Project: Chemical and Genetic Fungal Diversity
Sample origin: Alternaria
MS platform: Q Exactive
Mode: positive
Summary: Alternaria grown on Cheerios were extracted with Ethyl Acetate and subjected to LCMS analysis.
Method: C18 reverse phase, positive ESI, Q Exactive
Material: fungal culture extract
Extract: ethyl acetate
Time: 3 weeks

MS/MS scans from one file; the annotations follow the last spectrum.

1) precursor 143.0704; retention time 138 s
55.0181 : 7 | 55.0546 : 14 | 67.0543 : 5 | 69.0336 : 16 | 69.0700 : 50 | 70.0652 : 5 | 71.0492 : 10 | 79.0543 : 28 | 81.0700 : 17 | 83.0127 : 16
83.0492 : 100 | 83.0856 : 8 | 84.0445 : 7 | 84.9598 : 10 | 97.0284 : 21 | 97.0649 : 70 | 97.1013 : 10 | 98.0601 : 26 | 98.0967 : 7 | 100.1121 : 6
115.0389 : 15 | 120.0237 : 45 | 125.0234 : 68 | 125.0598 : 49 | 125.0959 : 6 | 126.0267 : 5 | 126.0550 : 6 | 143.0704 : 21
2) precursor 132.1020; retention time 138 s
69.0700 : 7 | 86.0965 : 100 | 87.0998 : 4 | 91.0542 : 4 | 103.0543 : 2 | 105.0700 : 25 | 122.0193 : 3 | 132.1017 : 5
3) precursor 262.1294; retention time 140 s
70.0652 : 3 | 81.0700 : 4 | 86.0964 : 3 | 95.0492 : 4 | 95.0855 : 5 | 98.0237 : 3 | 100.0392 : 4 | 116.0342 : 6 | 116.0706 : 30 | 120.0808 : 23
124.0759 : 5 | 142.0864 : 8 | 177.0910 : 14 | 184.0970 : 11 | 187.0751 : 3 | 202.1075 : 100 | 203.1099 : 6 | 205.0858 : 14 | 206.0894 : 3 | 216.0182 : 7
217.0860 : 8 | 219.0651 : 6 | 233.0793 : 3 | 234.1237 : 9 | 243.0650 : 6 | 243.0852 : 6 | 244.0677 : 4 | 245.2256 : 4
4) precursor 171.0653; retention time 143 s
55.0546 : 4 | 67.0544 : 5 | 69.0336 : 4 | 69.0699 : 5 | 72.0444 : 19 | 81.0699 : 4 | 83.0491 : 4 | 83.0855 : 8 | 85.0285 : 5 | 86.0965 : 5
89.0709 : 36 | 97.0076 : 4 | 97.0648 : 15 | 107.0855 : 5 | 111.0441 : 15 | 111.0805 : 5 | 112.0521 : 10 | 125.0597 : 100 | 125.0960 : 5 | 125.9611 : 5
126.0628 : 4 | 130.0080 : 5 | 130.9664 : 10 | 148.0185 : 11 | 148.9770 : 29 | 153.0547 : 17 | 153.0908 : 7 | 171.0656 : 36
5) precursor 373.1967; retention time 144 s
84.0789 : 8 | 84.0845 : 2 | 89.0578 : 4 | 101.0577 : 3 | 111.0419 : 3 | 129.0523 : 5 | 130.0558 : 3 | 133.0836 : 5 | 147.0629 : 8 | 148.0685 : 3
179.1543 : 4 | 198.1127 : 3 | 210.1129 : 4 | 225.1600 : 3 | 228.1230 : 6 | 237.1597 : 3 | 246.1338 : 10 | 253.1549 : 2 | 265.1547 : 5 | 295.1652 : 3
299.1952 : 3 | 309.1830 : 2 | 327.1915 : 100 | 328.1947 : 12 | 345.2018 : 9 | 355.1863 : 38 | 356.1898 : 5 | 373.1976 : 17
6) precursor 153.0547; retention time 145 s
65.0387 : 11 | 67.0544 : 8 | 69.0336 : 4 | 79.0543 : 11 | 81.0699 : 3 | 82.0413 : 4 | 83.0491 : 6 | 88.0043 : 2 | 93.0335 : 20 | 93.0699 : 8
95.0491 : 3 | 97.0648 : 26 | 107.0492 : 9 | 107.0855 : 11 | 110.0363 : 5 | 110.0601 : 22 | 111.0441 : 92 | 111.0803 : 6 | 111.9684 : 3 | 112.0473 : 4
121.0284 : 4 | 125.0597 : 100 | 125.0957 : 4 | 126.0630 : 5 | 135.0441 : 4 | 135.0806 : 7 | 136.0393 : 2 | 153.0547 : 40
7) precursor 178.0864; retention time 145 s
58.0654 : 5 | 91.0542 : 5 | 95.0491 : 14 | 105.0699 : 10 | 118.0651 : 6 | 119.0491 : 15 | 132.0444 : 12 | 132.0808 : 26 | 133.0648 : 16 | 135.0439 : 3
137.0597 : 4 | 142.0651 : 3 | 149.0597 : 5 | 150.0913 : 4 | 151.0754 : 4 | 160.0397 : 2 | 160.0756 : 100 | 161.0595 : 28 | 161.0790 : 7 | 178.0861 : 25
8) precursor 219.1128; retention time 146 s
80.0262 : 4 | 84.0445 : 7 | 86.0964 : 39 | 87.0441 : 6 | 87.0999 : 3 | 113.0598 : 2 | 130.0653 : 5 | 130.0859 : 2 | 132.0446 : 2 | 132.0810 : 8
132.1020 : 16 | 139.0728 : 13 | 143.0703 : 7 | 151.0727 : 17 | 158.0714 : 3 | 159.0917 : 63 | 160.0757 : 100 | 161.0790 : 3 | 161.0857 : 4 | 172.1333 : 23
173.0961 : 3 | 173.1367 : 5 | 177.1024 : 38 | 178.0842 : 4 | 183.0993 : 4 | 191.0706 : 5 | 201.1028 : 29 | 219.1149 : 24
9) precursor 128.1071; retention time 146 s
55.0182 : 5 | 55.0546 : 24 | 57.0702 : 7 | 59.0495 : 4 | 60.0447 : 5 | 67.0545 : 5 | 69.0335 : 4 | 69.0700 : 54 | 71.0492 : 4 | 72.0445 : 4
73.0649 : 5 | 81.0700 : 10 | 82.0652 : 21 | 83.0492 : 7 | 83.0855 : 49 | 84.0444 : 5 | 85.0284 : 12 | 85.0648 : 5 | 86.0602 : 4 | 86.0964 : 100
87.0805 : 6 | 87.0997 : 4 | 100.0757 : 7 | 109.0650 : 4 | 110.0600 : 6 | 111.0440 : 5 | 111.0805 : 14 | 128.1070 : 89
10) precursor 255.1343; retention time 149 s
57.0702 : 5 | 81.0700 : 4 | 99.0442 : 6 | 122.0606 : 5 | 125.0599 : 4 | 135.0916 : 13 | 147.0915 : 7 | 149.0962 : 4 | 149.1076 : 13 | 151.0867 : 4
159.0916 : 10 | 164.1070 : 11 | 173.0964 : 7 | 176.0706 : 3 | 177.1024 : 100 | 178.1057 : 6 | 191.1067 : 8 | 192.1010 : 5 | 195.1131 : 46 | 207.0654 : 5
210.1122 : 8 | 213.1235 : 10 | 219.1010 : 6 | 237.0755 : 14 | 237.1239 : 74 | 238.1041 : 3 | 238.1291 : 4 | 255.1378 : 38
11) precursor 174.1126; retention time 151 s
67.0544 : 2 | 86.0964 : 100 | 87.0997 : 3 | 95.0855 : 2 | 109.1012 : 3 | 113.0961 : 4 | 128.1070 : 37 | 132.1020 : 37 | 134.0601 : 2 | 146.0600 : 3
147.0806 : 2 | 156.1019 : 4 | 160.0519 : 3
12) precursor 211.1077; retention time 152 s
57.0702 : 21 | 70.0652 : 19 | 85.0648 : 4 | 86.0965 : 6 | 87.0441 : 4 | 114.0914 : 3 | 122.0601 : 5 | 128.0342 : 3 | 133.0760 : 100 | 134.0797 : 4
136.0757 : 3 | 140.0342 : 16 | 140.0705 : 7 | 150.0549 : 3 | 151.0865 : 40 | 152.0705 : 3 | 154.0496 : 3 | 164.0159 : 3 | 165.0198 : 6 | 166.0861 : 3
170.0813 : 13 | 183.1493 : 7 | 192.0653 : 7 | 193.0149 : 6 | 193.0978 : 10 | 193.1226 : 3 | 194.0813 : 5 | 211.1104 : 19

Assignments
1 (143.0704): Composition C7H11O3+; not identified further.
Fragment ions: 55.0181 C3H3O+ (loss of C4H8O2) | 55.0546 C4H7+ (loss of C3H4O3) | 67.0543 C5H7+ (loss of C2H4O3) | 69.0336 C4H5O+ (loss of C3H6O2) | 69.0700 C5H9+ (loss of C2H2O3) | 71.0492 C4H7O+ (loss of C3H4O2) | 79.0543 C6H7+ (loss of CH2O2 + H2O) | 81.0700 C6H9+ (loss of CH2O3) | 83.0127 C4H3O2+ (loss of C3H8O) | 83.0492 C5H7O+ (loss of C2H4O2) | 97.0284 C5H5O2+ (loss of C2H6O) | 97.0649 C6H9O+ (loss of CH2O2) | 115.0389 C5H7O3+ (loss of C2H4) | 125.0598 C7H9O2+ (loss of H2O) | 143.0704 C7H11O3+ precursor
2 (132.1020): Likely formula C6H13NO2 ([M+H]+, ion C6H14NO2+). Class: Carboxylic acids and derivatives.
Ranked candidates for C6H13NO2 [M+H]+: 0.15 Leucine, CC(C)CC(N)C(=O)O | 0.04 Isoleucine, CCC(C)C(N)C(=O)O | 0.04 Norleucine, CCCCC(N)C(=O)O | 0.77 none of these
Fragment ions: 69.0700 C5H9+ (loss of CH5NO2) | 86.0965 C5H12N+ (loss of CH2O2) | 132.1017 C6H14NO2+ precursor
3 (262.1294): Likely formula C11H19NO6 ([M+H]+, ion C11H20NO6+).
Ranked candidates for C11H19NO6 [M+H]+: 0.13 CC(=O)OCC(C)(C)C(O)C(=O)NCCC(=O)O (in silico) | 0.06 CC(=O)OC(=O)CCNC(=O)C(O)C(C)(C)CO | 0.81 none of these
Fragment ions: 81.0700 C6H9+ | 95.0492 C6H7O+ | 95.0855 C7H11+ | 116.0342 C4H6NO3+ | 116.0706 C5H10NO2+ | 120.0808 C8H10N+ | 124.0759 C7H10NO+ | 142.0864 C7H12NO2+ | 184.0970 C9H14NO3+ (loss of C2H6O3) | 202.1075 C9H16NO4+ (loss of C2H4O2)
4 (171.0653): Likely formula C8H10O4 ([M+H]+, ion C8H11O4+).
Ranked candidates for C8H10O4 [M+H]+: 0.15 Penicillic acid, C=C(C)C(=O)C(=CC(=O)O)OC | 0.06 5-hydroxy-4-methoxy-5-prop-1-en-2-ylfuran-2-one, C=C(C)C1(O)OC(=O)C=C1OC | 0.79 none of these
Fragment ions: 55.0546 C4H7+ | 67.0544 C5H7+ | 69.0336 C4H5O+ | 69.0699 C5H9+ | 81.0699 C6H9+ (loss of C2H2O4) | 83.0491 C5H7O+ (loss of C3H4O3) | 83.0855 C6H11+ (loss of C2O4) | 85.0285 C4H5O2+ (loss of C4H6O2) | 97.0648 C6H9O+ (loss of C2H2O3) | 111.0441 C6H7O2+ (loss of C2H4O2) | 125.0597 C7H9O2+ (loss of CH2O2) | 153.0547 C8H9O3+ (loss of H2O) | 171.0656 C8H11O4+ precursor
5 (373.1967): Likely formula C17H28N2O7 ([M+H]+, ion C17H29N2O7+).
Fragment ions: 179.1543 C11H19N2+ | 210.1129 C11H16NO3+ | 228.1230 C11H18NO4+ | 246.1338 C11H20NO5+ | 265.1547 C14H21N2O3+ | 327.1915 C16H27N2O5+ (loss of CH2O2) | 345.2018 C16H29N2O6+ (loss of CO) | 355.1863 C17H27N2O6+ (loss of H2O) | 373.1976 C17H29N2O7+ precursor
6 (153.0547): Composition C8H9O3+; not identified further.
Fragment ions: 65.0387 C5H5+ (loss of C3H4O3) | 67.0544 C5H7+ (loss of C3H2O3) | 69.0336 C4H5O+ (loss of C4H4O2) | 79.0543 C6H7+ (loss of C2H2O3) | 83.0491 C5H7O+ (loss of C3H2O2) | 93.0335 C6H5O+ (loss of C2H4O2) | 97.0648 C6H9O+ (loss of C2O2) | 107.0492 C7H7O+ (loss of CH2O2) | 111.0441 C6H7O2+ (loss of C2H2O) | 121.0284 C7H5O2+ (loss of CH4O) | 125.0597 C7H9O2+ (loss of CO) | 135.0441 C8H7O2+ (loss of H2O) | 153.0547 C8H9O3+ precursor
7 (178.0864): Composition C10H12NO2+; not identified further.
Fragment ions: 58.0654 C3H8N+ | 91.0542 C7H7+ (loss of C3H5NO2) | 95.0491 C6H7O+ (loss of C4H5NO) | 105.0699 C8H9+ (loss of C2H3NO2) | 118.0651 C8H8N+ (loss of C2H4O2) | 119.0491 C8H7O+ (loss of C2H5NO) | 132.0444 C8H6NO+ (loss of C2H6O) | 132.0808 C9H10N+ (loss of CH2O2) | 133.0648 C9H9O+ (loss of CH3NO) | 137.0597 C8H9O2+ (loss of C2H3N) | 149.0597 C9H9O2+ (loss of CH3N) | 150.0913 C9H12NO+ (loss of CO) | 160.0756 C10H10NO+ (loss of H2O) | 161.0595 C10H9O2+ (loss of NH3) | 178.0861 C10H12NO2+ precursor
8 (219.1128): Likely formula C12H14N2O2 ([M+H]+, ion C12H15N2O2+). Class: Indoles and derivatives.
Fragment ions: 84.0445 C4H6NO+ | 87.0441 C4H7O2+ | 130.0653 C9H8N+ (loss of C3H7NO2) | 132.0810 C9H10N+ (loss of C3H5NO2) | 159.0917 C10H11N2+ (loss of C2H4O2) | 160.0757 C10H10NO+ (loss of C2H5NO) | 177.1024 C10H13N2O+ (loss of C2H2O) | 201.1028 C12H13N2O+ (loss of H2O) | 219.1149 C12H15N2O2+ precursor
9 (128.1071): Composition C7H14NO+; not identified further.
Fragment ions: 55.0182 C3H3O+ (loss of C4H11N) | 55.0546 C4H7+ (loss of C3H7NO) | 57.0702 C4H9+ (loss of C3H5NO) | 59.0495 C3H7O+ (loss of C4H7N) | 60.0447 C2H6NO+ (loss of C5H8) | 67.0545 C5H7+ (loss of C2H7NO) | 69.0700 C5H9+ (loss of C2H5NO) | 71.0492 C4H7O+ (loss of C3H7N) | 72.0445 C3H6NO+ (loss of C4H8) | 73.0649 C4H9O+ (loss of C3H5N) | 81.0700 C6H9+ (loss of CH5NO) | 82.0652 C5H8N+ (loss of C2H6O) | 83.0492 C5H7O+ (loss of C2H7N) | 83.0855 C6H11+ (loss of CH3NO) | 84.0444 C4H6NO+ (loss of C3H8) | 85.0648 C5H9O+ (loss of C2H5N) | 86.0602 C4H8NO+ (loss of C3H6) | 86.0964 C5H12N+ (loss of C2H2O) | 87.0805 C5H11O+ (loss of C2H3N) | 100.0757 C5H10NO+ (loss of C2H4) | 111.0805 C7H11O+ (loss of NH3) | 128.1070 C7H14NO+ precursor
10 (255.1343): Level 4: C12H18N2O4 | [M+H]+.
Fragment ions: 57.0702 C4H9+ | 99.0442 C5H7O2+ | 122.0606 C7H8NO+ | 125.0599 C7H9O2+ | 135.0916 C8H11N2+ | 147.0915 C9H11N2+ | 149.0962 C10H13O+ | 149.1076 C9H13N2+ | 151.0867 C8H11N2O+ | 159.0916 C10H11N2+ (loss of C2H8O4) | 164.1070 C10H14NO+ (loss of C2H5NO3) | 177.1024 C10H13N2O+ (loss of C2H6O3) | 192.1010 C11H14NO2+ (loss of CH5NO2) | 195.1131 C10H15N2O2+ (loss of C2H4O2) | 210.1122 C11H16NO3+ (loss of CH3NO) | 213.1235 C10H17N2O3+ (loss of C2H2O) | 237.1239 C12H17N2O3+ (loss of H2O)
11 (174.1126): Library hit: N-acetyl-l-leucine; C8H15NO3; [M+H]+; CC(=O)NC(CC(C)C)C(=O)O. Ambiguous: N-Acetyl-D-allo-isoleucine (CCC(C)C(N=C(C)O)C(=O)O) fits too. Class: Organic acids and derivatives / Carboxylic acids and derivatives.
Fragment ions: 86.0964 C5H12N+ (loss of C3H4O3) | 128.1070 C7H14NO+ (loss of CH2O2) | 132.1020 C6H14NO2+ (loss of C2H2O) | 156.1019 C8H14NO2+ (loss of H2O)
12 (211.1077): Composition C10H15N2O3+; not identified further.
Fragment ions: 57.0702 C4H9+ | 70.0652 C4H8N+ | 86.0965 C5H12N+ | 122.0601 C7H8NO+ (loss of C3H7NO2) | 133.0760 C8H9N2+ (loss of C2H6O3) | 140.0342 C6H6NO3+ (loss of C4H9N) | 140.0705 C7H10NO2+ (loss of C3H5NO) | 151.0865 C8H11N2O+ (loss of C2H4O2) | 170.0813 C8H12NO3+ (loss of C2H3N) | 193.0978 C10H13N2O2+ (loss of H2O) | 194.0813 C10H12NO3+ (loss of NH3)
